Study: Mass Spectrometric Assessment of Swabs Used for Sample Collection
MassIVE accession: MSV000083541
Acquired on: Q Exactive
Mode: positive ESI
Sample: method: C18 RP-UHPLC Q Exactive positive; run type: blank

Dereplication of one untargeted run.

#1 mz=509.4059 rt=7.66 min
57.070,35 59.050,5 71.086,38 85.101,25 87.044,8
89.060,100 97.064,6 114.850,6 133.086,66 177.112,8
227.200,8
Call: Ion formula C27H57O8+; adduct and structure open. Class: Organooxygen compounds.
Peaks: 227.200: C14H27O2+ | 97.064: C6H9O+ | 87.044: C4H7O2+ | 85.101: C6H13+ | 71.086: C5H11+ | 59.050: C3H7O+ | 57.070: C4H9+

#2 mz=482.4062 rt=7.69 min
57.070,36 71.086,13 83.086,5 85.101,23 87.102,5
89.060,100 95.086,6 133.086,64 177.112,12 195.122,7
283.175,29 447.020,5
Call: Ion C25H56NO7+, likely [M+NH4]+ of C25H52O7; structure open. Class: Organooxygen compounds.
Ranked candidates for C25H52O7 [M+NH4]+: CCCCCCCCCCCCCOCCOCCOCCOCCOCCOCCO: 0.30 | CC(C)CCCCCCCCCCOCCOCCOCCOCCOCCOCCO: 0.11 | other: 0.59
Peaks: 283.175: C12H27O7+ | 195.122: C8H19O5+ | 95.086: C7H11+ | 85.101: C6H13+ | 83.086: C6H11+ | 71.086: C5H11+ | 57.070: C4H9+

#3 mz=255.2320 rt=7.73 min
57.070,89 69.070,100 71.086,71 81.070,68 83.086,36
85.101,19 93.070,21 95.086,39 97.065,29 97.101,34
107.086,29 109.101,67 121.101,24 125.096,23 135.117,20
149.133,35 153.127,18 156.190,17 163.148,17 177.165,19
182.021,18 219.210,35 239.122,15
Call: Ion formula C16H31O2+; adduct and structure open. Class: Fatty Acyls.
Peaks: 219.210: C16H27+ loss of 2 H2O | 153.127: C10H17O+ | 135.117: C10H15+ | 121.101: C9H13+ | 109.101: C8H13+ | 107.086: C8H11+ | 97.101: C7H13+ | 97.065: C6H9O+ | 95.086: C7H11+ | 93.070: C7H9+ | 85.101: C6H13+ | 83.086: C6H11+ | 81.070: C6H9+ | 71.086: C5H11+ | 69.070: C5H9+ | 57.070: C4H9+

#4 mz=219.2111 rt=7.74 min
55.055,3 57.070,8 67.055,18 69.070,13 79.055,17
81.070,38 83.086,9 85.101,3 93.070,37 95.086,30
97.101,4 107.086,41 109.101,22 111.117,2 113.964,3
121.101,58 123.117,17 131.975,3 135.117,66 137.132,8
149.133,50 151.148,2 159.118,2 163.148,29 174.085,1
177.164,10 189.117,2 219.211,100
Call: Ion formula C16H27+; adduct and structure open.
Peaks: 219.211: C16H27+ (precursor) | 177.164: C13H21+ loss of C3H6 | 163.148: C12H19+ loss of C4H8 | 149.133: C11H17+ loss of C5H10 | 137.132: C10H17+ loss of C6H10 | 135.117: C10H15+ loss of C6H12 | 123.117: C9H15+ loss of C7H12 | 121.101: C9H13+ loss of C7H14 | 109.101: C8H13+ | 107.086: C8H11+ | 97.101: C7H13+ | 95.086: C7H11+ | 93.070: C7H9+ | 85.101: C6H13+ | 83.086: C6H11+ | 81.070: C6H9+ | 79.055: C6H7+ | 69.070: C5H9+ | 67.055: C5H7+ | 57.070: C4H9+

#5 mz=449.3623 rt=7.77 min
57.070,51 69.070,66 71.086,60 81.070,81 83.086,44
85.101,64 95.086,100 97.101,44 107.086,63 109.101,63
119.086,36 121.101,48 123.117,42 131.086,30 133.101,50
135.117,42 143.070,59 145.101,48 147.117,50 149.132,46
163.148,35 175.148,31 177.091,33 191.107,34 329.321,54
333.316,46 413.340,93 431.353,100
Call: Ion formula C28H49O4+; adduct and structure open.
Peaks: 431.353: C28H47O3+ loss of H2O | 413.340: C28H45O2+ loss of 2 H2O | 333.316: C23H41O+ | 329.321: C24H41+ | 191.107: C12H15O2+ | 177.091: C11H13O2+ | 175.148: C13H19+ | 163.148: C12H19+ | 149.132: C11H17+ | 147.117: C11H15+ | 145.101: C11H13+ | 143.070: C7H11O3+ | 135.117: C10H15+ | 133.101: C10H13+ | 131.086: C10H11+ | 123.117: C9H15+ | 121.101: C9H13+ | 119.086: C9H11+ | 109.101: C8H13+ | 107.086: C8H11+ | 97.101: C7H13+ | 95.086: C7H11+ | 85.101: C6H13+ | 83.086: C6H11+ | 81.070: C6H9+ | 71.086: C5H11+ | 69.070: C5H9+ | 57.070: C4H9+

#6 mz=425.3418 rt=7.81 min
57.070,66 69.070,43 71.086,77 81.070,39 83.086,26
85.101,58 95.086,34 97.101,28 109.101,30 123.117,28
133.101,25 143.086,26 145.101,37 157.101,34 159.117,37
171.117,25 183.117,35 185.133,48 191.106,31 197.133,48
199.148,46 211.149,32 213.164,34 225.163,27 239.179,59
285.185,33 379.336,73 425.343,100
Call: Ion formula C29H45O2+; adduct and structure open.
Peaks: 425.343: C29H45O2+ (precursor) | 379.336: C28H43+ loss of CH2O2 | 285.185: C19H25O2+ | 239.179: C18H23+ | 225.163: C17H21+ | 213.164: C16H21+ | 211.149: C16H19+ | 199.148: C15H19+ | 197.133: C15H17+ | 191.106: C12H15O2+ | 185.133: C14H17+ | 183.117: C14H15+ | 171.117: C13H15+ | 159.117: C12H15+ | 157.101: C12H13+ | 145.101: C11H13+ | 143.086: C11H11+ | 133.101: C10H13+ | 123.117: C9H15+ | 109.101: C8H13+ | 97.101: C7H13+ | 95.086: C7H11+ | 85.101: C6H13+ | 83.086: C6H11+ | 81.070: C6H9+ | 71.086: C5H11+ | 69.070: C5H9+ | 57.070: C4H9+

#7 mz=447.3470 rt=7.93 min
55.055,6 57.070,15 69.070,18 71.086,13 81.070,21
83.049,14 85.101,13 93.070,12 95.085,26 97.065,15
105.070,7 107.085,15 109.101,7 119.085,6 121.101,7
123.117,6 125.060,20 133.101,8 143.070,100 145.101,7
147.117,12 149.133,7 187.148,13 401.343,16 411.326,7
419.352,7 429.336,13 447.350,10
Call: Ion formula C28H47O4+; adduct and structure open.
Peaks: 447.350: C28H47O4+ (precursor) | 429.336: C28H45O3+ loss of H2O | 419.352: C27H47O3+ loss of CO | 411.326: C28H43O2+ loss of 2 H2O | 401.343: C27H45O2+ loss of CH2O2 | 187.148: C14H19+ | 149.133: C11H17+ | 147.117: C11H15+ | 145.101: C11H13+ | 143.070: C7H11O3+ | 133.101: C10H13+ | 125.060: C7H9O2+ | 123.117: C9H15+ | 121.101: C9H13+ | 119.085: C9H11+ | 109.101: C8H13+ | 107.085: C8H11+ | 105.070: C8H9+ | 97.065: C6H9O+ | 95.085: C7H11+ | 93.070: C7H9+ | 85.101: C6H13+ | 83.049: C5H7O+ | 81.070: C6H9+ | 71.086: C5H11+ | 69.070: C5H9+ | 57.070: C4H9+ | 55.055: C4H7+

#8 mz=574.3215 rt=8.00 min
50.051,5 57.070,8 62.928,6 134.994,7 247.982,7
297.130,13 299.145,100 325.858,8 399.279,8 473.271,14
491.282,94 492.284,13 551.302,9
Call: No annotation.

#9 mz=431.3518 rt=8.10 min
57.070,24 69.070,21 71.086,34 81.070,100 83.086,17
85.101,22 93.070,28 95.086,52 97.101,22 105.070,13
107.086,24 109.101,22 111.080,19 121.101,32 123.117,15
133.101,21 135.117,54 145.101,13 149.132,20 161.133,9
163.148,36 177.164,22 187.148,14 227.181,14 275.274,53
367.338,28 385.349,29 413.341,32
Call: Ion formula C28H47O3+; adduct and structure open.
Peaks: 413.341: C28H45O2+ loss of H2O | 275.274: C20H35+ | 187.148: C14H19+ | 177.164: C13H21+ | 163.148: C12H19+ | 161.133: C12H17+ | 149.132: C11H17+ | 145.101: C11H13+ | 135.117: C10H15+ | 133.101: C10H13+ | 123.117: C9H15+ | 121.101: C9H13+ | 111.080: C7H11O+ | 109.101: C8H13+ | 107.086: C8H11+ | 105.070: C8H9+ | 97.101: C7H13+ | 95.086: C7H11+ | 93.070: C7H9+ | 85.101: C6H13+ | 83.086: C6H11+ | 81.070: C6H9+ | 71.086: C5H11+ | 69.070: C5H9+ | 57.070: C4H9+

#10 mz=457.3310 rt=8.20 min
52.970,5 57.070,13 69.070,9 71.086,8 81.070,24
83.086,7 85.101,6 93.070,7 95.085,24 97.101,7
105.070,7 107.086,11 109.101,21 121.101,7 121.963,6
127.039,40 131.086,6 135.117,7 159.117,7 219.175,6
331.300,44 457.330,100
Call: Ion formula C29H45O4+; adduct and structure open.
Peaks: 457.330: C29H45O4+ (precursor) | 331.300: C23H39O+ | 219.175: C15H23O+ | 159.117: C12H15+ | 135.117: C10H15+ | 131.086: C10H11+ | 127.039: C6H7O3+ | 121.101: C9H13+ | 109.101: C8H13+ | 107.086: C8H11+ | 105.070: C8H9+ | 97.101: C7H13+ | 95.085: C7H11+ | 93.070: C7H9+ | 85.101: C6H13+ | 83.086: C6H11+ | 81.070: C6H9+ | 71.086: C5H11+ | 69.070: C5H9+ | 57.070: C4H9+

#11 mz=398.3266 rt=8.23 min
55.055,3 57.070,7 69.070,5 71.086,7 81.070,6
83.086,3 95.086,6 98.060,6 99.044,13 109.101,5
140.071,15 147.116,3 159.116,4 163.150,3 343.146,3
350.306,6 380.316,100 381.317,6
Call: Ion formula C23H44NO4+; adduct and structure open.
Peaks: 380.316: C23H42NO3+ loss of H2O | 350.306: C22H40NO2+ loss of CH4O2 | 159.116: C12H15+ | 140.071: C7H10NO2+ | 109.101: C8H13+ | 99.044: C5H7O2+ | 98.060: C5H8NO+ | 95.086: C7H11+ | 81.070: C6H9+ | 71.086: C5H11+ | 69.070: C5H9+ | 57.070: C4H9+

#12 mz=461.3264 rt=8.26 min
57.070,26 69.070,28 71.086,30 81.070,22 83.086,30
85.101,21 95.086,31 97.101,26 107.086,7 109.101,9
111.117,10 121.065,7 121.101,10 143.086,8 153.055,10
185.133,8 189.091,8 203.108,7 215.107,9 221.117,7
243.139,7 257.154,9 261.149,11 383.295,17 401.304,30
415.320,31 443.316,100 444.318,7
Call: Ion formula C28H45O5+; adduct and structure open.
Peaks: 443.316: C28H43O4+ loss of H2O | 415.320: C27H43O3+ loss of CH2O2 | 401.304: C26H41O3+ loss of C2H4O2 | 383.295: C26H39O2+ loss of C2H6O3 | 261.149: C16H21O3+ | 257.154: C17H21O2+ | 221.117: C13H17O3+ | 215.107: C14H15O2+ | 203.108: C13H15O2+ | 189.091: C12H13O2+ | 185.133: C14H17+ | 153.055: C8H9O3+ | 143.086: C11H11+ | 121.101: C9H13+ | 121.065: C8H9O+ | 111.117: C8H15+ | 109.101: C8H13+ | 107.086: C8H11+ | 97.101: C7H13+ | 95.086: C7H11+ | 85.101: C6H13+ | 83.086: C6H11+ | 81.070: C6H9+ | 71.086: C5H11+ | 69.070: C5H9+ | 57.070: C4H9+

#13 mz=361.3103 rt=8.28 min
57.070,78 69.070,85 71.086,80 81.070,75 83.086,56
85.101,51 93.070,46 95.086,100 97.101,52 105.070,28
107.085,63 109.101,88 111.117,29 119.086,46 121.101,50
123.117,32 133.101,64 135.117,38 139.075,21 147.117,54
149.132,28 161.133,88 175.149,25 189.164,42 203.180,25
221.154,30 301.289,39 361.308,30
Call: Ion formula probably C24H41O2+.
Peaks: 361.308: C24H41O2+ (precursor) | 301.289: C22H37+ loss of C2H4O2 | 221.154: C14H21O2+ | 203.180: C15H23+ | 189.164: C14H21+ | 175.149: C13H19+ | 161.133: C12H17+ | 149.132: C11H17+ | 147.117: C11H15+ | 139.075: C8H11O2+ | 135.117: C10H15+ | 133.101: C10H13+ | 123.117: C9H15+ | 121.101: C9H13+ | 119.086: C9H11+ | 111.117: C8H15+ | 109.101: C8H13+ | 107.085: C8H11+ | 105.070: C8H9+ | 97.101: C7H13+ | 95.086: C7H11+ | 93.070: C7H9+ | 85.101: C6H13+ | 83.086: C6H11+ | 81.070: C6H9+ | 71.086: C5H11+ | 69.070: C5H9+ | 57.070: C4H9+

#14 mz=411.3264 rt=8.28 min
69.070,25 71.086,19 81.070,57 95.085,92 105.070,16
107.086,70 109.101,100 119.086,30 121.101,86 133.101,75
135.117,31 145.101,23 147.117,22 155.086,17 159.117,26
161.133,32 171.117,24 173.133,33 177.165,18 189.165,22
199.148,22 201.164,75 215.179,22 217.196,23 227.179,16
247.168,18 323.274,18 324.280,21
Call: Ion formula C28H43O2+; adduct and structure open.
Peaks: 323.274: C24H35+ loss of C4H8O2 | 227.179: C17H23+ | 217.196: C16H25+ | 215.179: C16H23+ | 201.164: C15H21+ | 199.148: C15H19+ | 189.165: C14H21+ | 177.165: C13H21+ | 173.133: C13H17+ | 171.117: C13H15+ | 161.133: C12H17+ | 159.117: C12H15+ | 155.086: C12H11+ | 147.117: C11H15+ | 145.101: C11H13+ | 135.117: C10H15+ | 133.101: C10H13+ | 121.101: C9H13+ | 119.086: C9H11+ | 109.101: C8H13+ | 107.086: C8H11+ | 105.070: C8H9+ | 95.085: C7H11+ | 81.070: C6H9+ | 71.086: C5H11+ | 69.070: C5H9+

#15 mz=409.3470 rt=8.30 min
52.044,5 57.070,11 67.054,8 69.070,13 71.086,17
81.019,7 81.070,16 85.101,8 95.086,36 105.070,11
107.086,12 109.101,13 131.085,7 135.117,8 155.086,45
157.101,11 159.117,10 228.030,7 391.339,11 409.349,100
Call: Ion formula probably C29H45O+.
Peaks: 409.349: C29H45O+ (precursor) | 159.117: C12H15+ | 157.101: C12H13+ | 155.086: C12H11+ | 135.117: C10H15+ | 131.085: C10H11+ | 109.101: C8H13+ | 107.086: C8H11+ | 105.070: C8H9+ | 95.086: C7H11+ | 85.101: C6H13+ | 81.070: C6H9+ | 71.086: C5H11+ | 69.070: C5H9+ | 67.054: C5H7+ | 57.070: C4H9+

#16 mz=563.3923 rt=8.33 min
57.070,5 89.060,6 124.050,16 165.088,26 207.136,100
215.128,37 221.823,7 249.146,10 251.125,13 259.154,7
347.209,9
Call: Unassigned.

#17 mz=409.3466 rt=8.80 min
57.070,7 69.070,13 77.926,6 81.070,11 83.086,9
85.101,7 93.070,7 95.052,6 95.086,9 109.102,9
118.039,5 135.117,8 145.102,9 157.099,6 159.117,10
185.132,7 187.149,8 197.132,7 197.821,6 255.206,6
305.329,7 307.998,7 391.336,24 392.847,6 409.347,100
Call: Ion formula probably C29H45O+.
Peaks: 409.347: C29H45O+ (precursor) | 391.336: C29H43+ loss of H2O | 197.132: C15H17+ | 185.132: C14H17+ | 159.117: C12H15+ | 145.102: C11H13+ | 135.117: C10H15+ | 109.102: C8H13+ | 95.086: C7H11+ | 93.070: C7H9+ | 85.101: C6H13+ | 83.086: C6H11+ | 81.070: C6H9+ | 69.070: C5H9+ | 57.070: C4H9+

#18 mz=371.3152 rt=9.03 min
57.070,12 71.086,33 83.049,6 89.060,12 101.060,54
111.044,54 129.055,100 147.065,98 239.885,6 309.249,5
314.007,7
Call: [M+H]+, C22H42O4, CCCCC(CC)COC(=O)CCCCC(=O)OCC(CC)CCCC, Di(2-ethylhexyl) adipate [level 2]. Class: Lipids and lipid-like molecules > Fatty Acyls.
Peaks: 147.065: C6H11O4+ | 129.055: C6H9O3+ | 111.044: C6H7O2+ | 101.060: C5H9O2+ | 71.086: C5H11+ | 57.070: C4H9+ (*CCCC)
